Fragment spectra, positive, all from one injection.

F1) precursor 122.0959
strong (>30%): 122.0959 [C8H12N+ precursor]
medium (5-30%): 79.0538 [C6H7+] 93.0567 [C6H7N+•] 107.0724 [C7H9N+•]
weak (<5%): 94.0648 [C6H8N+] 114.9897
Result: C8H12N+; most likely C8H11N as [M+H]+. No structure assigned. Estimated probability 0.98. Observed at 3.1 min. CE 35.
Ranked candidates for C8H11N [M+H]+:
37% N-ethylaniline, CCNc1ccccc1
18% 5-Ethyl-2-methylpyridine, CCc1ccc(C)nc1
7% 2-Ethylaniline, CCc1ccccc1N
38% something else

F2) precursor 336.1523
strong (>30%): 336.1520 [C14H23N3NaO5+ precursor]
medium (5-30%): 197.1242 [C8H18N2NaO2+] 233.1254 [C11H18N2NaO2+] 264.1453 [C14H20N2O3+•] 270.3280 279.1307 [C12H20N2NaO4+]
Result: C14H23N3NaO5+; most likely C14H23N3O5 as [M+Na]+. No structure assigned. Another ion of the same compound would help confirm this. Estimated probability 0.92. Observed at 3.2 min. CE 35.

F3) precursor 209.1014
strong (>30%): 59.0490 [C3H7O+] 87.0437 [C4H7O2+] 89.0593 [C4H9O2+] 103.0385 [C4H7O3+]
medium (5-30%): 70.9009 112.1432 117.9949 127.9580 152.1347
Result: Ion formula C8H17O6+; adduct and structure open. Estimated probability 0.97. Observed at 3.4 min. CE 35.

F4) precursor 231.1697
strong (>30%): 61.0393 83.0488 [C5H7O+] 89.0341 [C2H5N2O2+] 170.1533 [C10H20NO+] 231.1702 [C11H23N2O3+ precursor]
medium (5-30%): 135.1159 [C10H15+] 145.8611 153.1268 [C10H17O+] 175.9326 211.9037
Result: Ion formula C11H23N2O3+; adduct and structure open. Estimated probability 0.98. Observed at 3.4 min. CE 35.

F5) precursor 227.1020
strong (>30%): 128.0701 [C6H10NO2+]
medium (5-30%): 70.0649 [C4H8N+] 82.0647 [C5H8N+] 84.0804 [C5H10N+] 100.1115
weak (<5%): 112.0865 114.9157 126.8281 146.1861 156.0643 [C7H10NO3+]
Result: C10H15N2O4+; most likely C10H14N2O4 as [M+H]+. No structure assigned. Likely class: Carboxylic acids and derivatives. Estimated probability 0.75. Observed at 3.5 min. CE 35.

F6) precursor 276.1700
strong (>30%): 95.0599 [C5H7N2+] 232.1802 [C14H22N3+]
medium (5-30%): 84.8794 138.1269 [C9H16N+] 140.9715 150.1274 [C10H16N+] 192.2072 218.2296
Result: Ion formula C15H22N3O2+; adduct and structure open. Estimated probability 0.95. Observed at 3.5 min. CE 35.
Ranked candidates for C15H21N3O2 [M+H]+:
12% CCCCCc1cccn1C(Cc1cnc[nH]1)C(=O)O (in silico)
88% something else

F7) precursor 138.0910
strong (>30%): 138.0908 [C8H12NO+ precursor]
medium (5-30%): 95.0725
weak (<5%): 56.0128 [C2H2NO+] 91.0539 [C7H7+] 93.0695 [C7H9+] 94.0646 [C6H8N+] 96.0803 [C6H10N+] 108.0802 [C7H10N+] 110.0958 [C7H12N+] 122.0590 [C7H8NO+]
Result: Ion formula C8H12NO+; adduct and structure open. Estimated probability 0.99. Observed at 3.6 min. CE 35.
Ranked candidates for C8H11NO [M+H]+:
6% 2-(2,5-dimethylpyrrol-1-yl)acetaldehyde, Cc1ccc(C)n1CC=O
4% 2-(4-aminophenyl)ethanol, Nc1ccc(CCO)cc1
90% something else

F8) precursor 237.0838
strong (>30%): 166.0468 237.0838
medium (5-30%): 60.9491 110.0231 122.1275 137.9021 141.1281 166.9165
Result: No annotation. Observed at 3.6 min. CE 35.

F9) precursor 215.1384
strong (>30%): 61.0393 70.0648 [C4H8N+] 72.0804 [C4H10N+] 98.0596 [C5H8NO+] 155.1060 [C9H15O2+] 169.1693 215.1385 [C10H19N2O3+ precursor]
medium (5-30%): 74.0961 [C4H12N+] 85.0394 [C3H5N2O+] 95.0852 [C7H11+]
Result: C10H19N2O3+; most likely C10H18N2O3 as [M+H]+. No structure assigned. Estimated probability 0.96. Observed at 3.7 min. CE 35.
Ranked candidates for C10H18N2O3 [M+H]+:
23% Dethiobiotin, CC1NC(=O)NC1CCCCCC(=O)O
77% something else

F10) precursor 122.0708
strong (>30%): 81.0442 [C4H5N2+] 82.0521 122.0706 [C6H8N3+ precursor]
medium (5-30%): 54.0336 [C3H4N+] 80.0490 [C5H6N+] 92.0506 93.0570 113.1247 117.9875
Result: Ion formula C6H8N3+; adduct and structure open. Estimated probability 1.00. Observed at 3.7 min. CE 35.

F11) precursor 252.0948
strong (>30%): 252.0947 [C9H15N3NaO4+ precursor]
medium (5-30%): 70.0648 [C4H8N+] 79.0743 196.0603 [C9H10NO4+] 228.7773 234.0846 [C9H13N3NaO3+]
Result: Ion formula C9H15N3NaO4+; adduct and structure open. Another ion of the same compound would help confirm this. Estimated probability 0.96. Observed at 3.7 min. CE 35.

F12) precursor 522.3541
strong (>30%): 184.0725 [C5H15NO4P+]
medium (5-30%): 86.0960 [C5H12N+] 89.0592 124.9994 [C2H6O4P+] 522.3531 [C26H53NO7P+ precursor]
weak (<5%): 73.9830 83.9333 513.2079
Result: Ion formula C26H53NO7P+; adduct and structure open. Estimated probability 1.00. Observed at 3.8 min. CE 35.

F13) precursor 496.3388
strong (>30%): 184.0726 [C5H15NO4P+]
medium (5-30%): 86.0960 [C5H12N+] 124.9993 [C2H6O4P+] 496.3389 [C24H51NO7P+ precursor]
weak (<5%): 89.0593 478.3293
Result: Ion formula C24H51NO7P+; adduct and structure open. Likely class: Glycerophospholipids. Estimated probability 1.00. Observed at 4.0 min. CE 35.

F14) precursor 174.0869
strong (>30%): 60.0553 115.0385 [C5H7O3+]
medium (5-30%): 55.0175 [C3H3O+] 60.0570 84.8828 87.0437 [C4H7O2+] 103.0498 [C3H7N2O2+] 124.1293 128.1573
Result: C6H12N3O3+; most likely C6H11N3O3 as [M+H]+. No structure assigned. Estimated probability 0.95. Observed at 4.0 min. CE 35.

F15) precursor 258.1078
strong (>30%): 114.0544 [C5H8NO2+] 142.0491 [C6H8NO3+]
medium (5-30%): 68.0490 [C4H6N+] 86.0596 [C4H8NO+] 114.0503 171.0758 [C7H11N2O3+] 199.0705 [C8H11N2O4+]
Result: Tentative composition C10H16N3O5+. Estimated probability 0.74. Observed at 4.1 min. CE 35.

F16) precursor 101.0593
strong (>30%): 59.0488 [C3H7O+]
medium (5-30%): 101.0592 [C5H9O2+ precursor]
Result: Ion formula C5H9O2+; adduct and structure open. May be an in-source fragment. Estimated probability 0.98. Observed at 4.1 min. CE 35.

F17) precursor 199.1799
strong (>30%): 55.0539 [C4H7+] 69.0695 [C5H9+] 70.0648 [C4H8N+] 74.0597 [C3H8NO+] 76.0473 112.1117 [C7H14N+] 139.1112 [C9H15O+] 139.1224 [C8H15N2+] 165.1379 [C10H17N2+] 183.1485 [C10H19N2O+]
Result: Tentative composition C11H23N2O+. Estimated probability 0.86. Observed at 4.4 min. CE 35.

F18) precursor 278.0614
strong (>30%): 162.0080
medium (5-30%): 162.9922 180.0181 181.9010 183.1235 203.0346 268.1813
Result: No annotation. Observed at 4.4 min. CE 35.

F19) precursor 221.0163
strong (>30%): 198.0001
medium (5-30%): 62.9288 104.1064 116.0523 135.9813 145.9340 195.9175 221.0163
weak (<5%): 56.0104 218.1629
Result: Not annotated. Observed at 4.4 min. CE 35.

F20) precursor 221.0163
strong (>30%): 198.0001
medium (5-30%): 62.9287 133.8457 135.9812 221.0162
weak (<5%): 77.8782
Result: Not annotated. Observed at 4.5 min. CE 35.

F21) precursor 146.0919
strong (>30%): 60.0553 62.9287 72.0552 86.0596 [C4H8NO+] 87.0436 [C4H7O2+] 87.0549 [C3H7N2O+] 87.0629 104.0701 [C4H10NO2+] 129.0653 [C5H9N2O2+] 146.0918 [C5H12N3O2+ precursor]
Result: C5H12N3O2+; most likely C5H11N3O2 as [M+H]+. No structure assigned. Likely class: Carboxylic acids and derivatives. Estimated probability 0.99. Observed at 4.5 min. CE 35.

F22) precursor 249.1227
strong (>30%): 128.0616 [C10H8+•] 143.0849 [C11H11+] 170.0957 [C12H12N+] 188.1065 [C12H14NO+]
medium (5-30%): 61.0395 89.0341 [C2H5N2O2+] 153.0691 [C12H9+] 171.0794 [C12H11O+] 203.0856 249.1228 [C13H17N2O3+ precursor]
Result: C13H17N2O3+; most likely C13H16N2O3 as [M+H]+. No structure assigned. Estimated probability 0.73. Observed at 4.6 min. CE 35.

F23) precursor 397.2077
strong (>30%): 70.0648 [C4H8N+] 98.0595 [C5H8NO+] 116.0700 [C5H10NO2+] 126.0542 [C6H8NO2+] 173.0915 [C7H13N2O3+] 197.1275 [C10H17N2O2+] 225.1227 [C11H17N2O3+]
medium (5-30%): 63.0069 [CH3O3+] 217.1721 282.1438 [C13H20N3O4+]
Result: C18H29N4O6+; most likely C18H28N4O6 as [M+H]+. No structure assigned. Likely class: Polypeptides. Estimated probability 0.94. Observed at 4.6 min. CE 35.
Ranked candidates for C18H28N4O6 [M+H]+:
20% CC(C)C(NC(=O)C1CCCN1C=O)C(=O)NCC(=O)N1CCCC1C(=O)O (in silico)
80% something else

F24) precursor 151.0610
strong (>30%): 110.0344 [C4H4N3O+] 151.0607 [C6H7N4O+ precursor]
medium (5-30%): 67.9486 70.8803 82.0395 [C3H4N3+] 89.0592 94.0395 [C4H4N3+] 109.0756 122.1124
Result: Ion formula C6H7N4O+; adduct and structure open. Estimated probability 0.99. Observed at 4.7 min. CE 35.

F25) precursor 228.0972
strong (>30%): 57.0695 [C4H9+] 72.0440 [C3H6NO+] 78.8745 100.0387 [C4H6NO2+] 103.0539 [C8H7+] 129.0657 [C5H9N2O2+] 157.0602 [C6H9N2O3+] 210.8000
Result: Tentative composition C9H14N3O4+. Estimated probability 0.69. Observed at 4.9 min. CE 35.

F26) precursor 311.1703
strong (>30%): 60.0440 [C2H6NO+] 86.0596 [C4H8NO+] 86.0963 [C5H12N+] 196.2462 249.2945
medium (5-30%): 135.8667 195.1998
Result: Ion formula C14H23N4O4+; adduct and structure open. Another ion of the same compound would help confirm this. Estimated probability 0.94. Observed at 5.0 min. CE 35.

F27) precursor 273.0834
strong (>30%): 137.0452 [C5H5N4O+]
weak (<5%): 110.0343
Result: Ion formula C10H9N8O2+; adduct and structure open. Likely class: Imidazopyrimidines. Estimated probability 0.98. Observed at 5.1 min. CE 35.

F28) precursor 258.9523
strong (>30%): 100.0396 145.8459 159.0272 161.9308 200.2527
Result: No confident match or formula. Observed at 5.1 min. CE 35.

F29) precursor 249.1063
strong (>30%): 136.0475 [C4H7N3NaO+]
Result: Ion formula C8H14N6NaO2+; adduct and structure open. Another ion of the same compound would help confirm this. Estimated probability 0.97. Observed at 5.2 min. CE 35.

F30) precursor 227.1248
strong (>30%): 114.0657 [C4H8N3O+]
medium (5-30%): 100.1116
Result: Ion formula C8H15N6O2+; adduct and structure open. Estimated probability 0.99. Observed at 5.3 min. CE 35.

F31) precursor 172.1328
strong (>30%): 172.1325 [C9H18NO2+ precursor]
medium (5-30%): 58.0648 [C3H8N+] 72.0440 [C3H6NO+]
weak (<5%): 99.1257 99.9557 134.0203
Result: Ion formula C9H18NO2+; adduct and structure open. Estimated probability 0.99. Observed at 5.8 min. CE 35.

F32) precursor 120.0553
strong (>30%): 120.0551 [C6H6N3+ precursor]
medium (5-30%): 93.0442 [C5H5N2+]
weak (<5%): 69.8792 79.0400 105.1160
Result: C6H6N3+; most likely C6H5N3 as [M+H]+. No structure assigned. Estimated probability 0.96. Observed at 6.0 min. CE 35.
Ranked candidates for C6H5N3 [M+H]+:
34% 1H-imidazo[4,5-b]pyridine, c1cnc2nc[nH]c2c1
8% Pyrazolopyrimidine, c1cnc2ccnn2c1
58% something else

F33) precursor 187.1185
strong (>30%): 100.0752 [C5H10NO+]
medium (5-30%): 55.0540 [C4H7+] 56.0492 [C3H6N+] 57.0696 [C4H9+] 82.0647 [C5H8N+] 88.0211 141.1129 [C6H13N4+] 142.0969 [C6H12N3O+] 160.1074 [C6H14N3O2+] 187.1183 [C7H15N4O2+ precursor]
Result: Ion formula C7H15N4O2+; adduct and structure open. Estimated probability 0.95. Observed at 6.0 min. CE 35.

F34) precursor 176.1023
strong (>30%): 56.0492 [C3H6N+] 84.0440 [C4H6NO+] 176.1022 [C6H14N3O3+ precursor]
medium (5-30%): 84.0553 [C3H6N3+] 99.0435 [C5H7O2+] 102.0658 [C3H8N3O+] 117.0540 [C5H9O3+] 118.0858 [C5H12NO2+] 154.2031 159.0755 [C6H11N2O3+]
Result: C6H14N3O3+; most likely C6H13N3O3 as [M+H]+. No structure assigned. Likely class: Carboxylic acids and derivatives. Estimated probability 0.97. Observed at 6.0 min. CE 35.
Ranked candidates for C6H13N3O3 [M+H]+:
13% COC(=O)CC(O)CN=C(N)N (in silico)
87% something else

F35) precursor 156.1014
strong (>30%): 55.0540 [C4H7+] 58.0649 [C3H8N+] 84.0805 [C5H10N+] 91.0538 [C7H7+] 110.0960 [C7H12N+] 111.0913 138.0909 [C8H12NO+] 156.1013 [C8H14NO2+ precursor]
medium (5-30%): 93.0694 [C7H9+] 96.0803 [C6H10N+]
Result: Ion formula C8H14NO2+; adduct and structure open. Estimated probability 0.99. Observed at 6.0 min. CE 35.

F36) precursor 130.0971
strong (>30%): 70.0647 [C4H8N+]
medium (5-30%): 60.0553 71.0487 [C4H7O+] 112.0864 [C5H10N3+] 130.0970 [C5H12N3O+ precursor]
weak (<5%): 88.1116
Result: Ion formula C5H12N3O+; adduct and structure open. Estimated probability 1.00. Observed at 6.2 min. CE 35.

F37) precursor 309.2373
strong (>30%): 160.1326 [C8H18NO2+]
medium (5-30%): 59.0488 [C3H7O+] 84.0804 [C5H10N+] 142.1220 [C8H16NO+]
weak (<5%): 102.0908 [C5H12NO+]
Result: C14H33N2O5+; most likely C14H32N2O5 as [M+H]+. No structure assigned. Estimated probability 0.96. Observed at 6.6 min. CE 35.
Ranked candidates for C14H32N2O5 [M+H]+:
12% CC(O)CN(CC[N+]([O-])(CC(C)O)CC(C)O)CC(C)O (in silico)
6% CC(O)CN(CCN(CC(C)O)CC(O)CO)CC(C)O (in silico)
82% something else

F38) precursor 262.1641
strong (>30%): 85.0280 [C4H5O2+] 262.1641 [C12H24NO5+ precursor]
medium (5-30%): 59.0488 [C3H7O+] 60.0805 [C3H10N+] 145.0490 [C6H9O4+]
weak (<5%): 144.1012 185.0801
Result: acylcarnitine; CAR 5:0;O; C12H23NO5; [M+H]+. Only the carbons, unsaturation and extra oxygens of the chain are known. Observed at 7.0 min. CE 35.

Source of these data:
Organism: Homo sapiens
Acquired on: Obitrap ID-X Tribrid
Study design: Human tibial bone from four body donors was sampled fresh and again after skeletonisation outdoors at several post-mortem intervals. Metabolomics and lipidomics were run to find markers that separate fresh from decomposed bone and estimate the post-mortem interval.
Clinical group: deceased body donor
Material: tibial bone
Method: HILIC, positive ESI, metabolomics
Time: 2-10 days (fresh, pre-placement)
Decomposition stage: Fresh
Study: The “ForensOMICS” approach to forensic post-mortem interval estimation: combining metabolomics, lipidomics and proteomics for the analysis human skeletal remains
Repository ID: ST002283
